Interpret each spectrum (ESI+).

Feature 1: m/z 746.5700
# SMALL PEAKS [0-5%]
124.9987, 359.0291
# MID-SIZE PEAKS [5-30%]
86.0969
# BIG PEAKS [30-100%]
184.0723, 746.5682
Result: C41H81NO8P+; most likely C41H80NO8P as [M+H]+. No structure assigned. Confidence 0.97. It comes off at 3698 s.
Peak assignments: 86.0969 C5H12N+ | 184.0723 C5H15NO4P+ | 746.5682 C41H81NO8P+ (precursor)

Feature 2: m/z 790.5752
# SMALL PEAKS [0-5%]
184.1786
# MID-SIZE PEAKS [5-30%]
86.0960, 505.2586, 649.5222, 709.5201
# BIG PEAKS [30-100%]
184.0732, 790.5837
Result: ether phosphatidylcholine; PC O-38:7; C46H80NO7P; [M+H]+. It comes off at 3709 s.
Peak assignments: 86.0960 C5H12N+ | 184.0732 C5H15NO4P+ | 505.2586 C27H40NO6P+• | 709.5201 C44H72NO4P+•

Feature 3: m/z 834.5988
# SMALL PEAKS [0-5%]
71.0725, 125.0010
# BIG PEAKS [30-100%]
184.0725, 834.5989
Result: C48H85NO8P+; most likely C48H84NO8P as [M+H]+. No structure assigned. Class: Glycerophospholipids. Confidence 0.92. It comes off at 3717 s.
Peak assignments: 184.0725 C5H15NO4P+ | 834.5989 C48H85NO8P+ (precursor)

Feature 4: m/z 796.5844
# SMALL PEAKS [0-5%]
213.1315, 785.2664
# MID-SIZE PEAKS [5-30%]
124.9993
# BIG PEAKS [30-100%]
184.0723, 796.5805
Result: Tentative composition C45H83NO8P+. It comes off at 3711 s.
Peak assignments: 124.9993 C2H6O4P+ | 184.0723 C5H15NO4P+ | 796.5805 C45H83NO8P+ (precursor)

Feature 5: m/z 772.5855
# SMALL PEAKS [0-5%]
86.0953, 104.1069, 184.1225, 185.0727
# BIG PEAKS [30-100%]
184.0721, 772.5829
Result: Composition C43H83NO8P+; not identified further. Class: Glycerophospholipids. Confidence 1.00. It comes off at 3712 s.
Peak assignments: 184.0721 C5H15NO4P+ | 772.5829 C43H83NO8P+ (precursor)

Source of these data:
Organism or sample type: Homo sapiens
MS platform: 6545 Q-TOF LC/MS
Study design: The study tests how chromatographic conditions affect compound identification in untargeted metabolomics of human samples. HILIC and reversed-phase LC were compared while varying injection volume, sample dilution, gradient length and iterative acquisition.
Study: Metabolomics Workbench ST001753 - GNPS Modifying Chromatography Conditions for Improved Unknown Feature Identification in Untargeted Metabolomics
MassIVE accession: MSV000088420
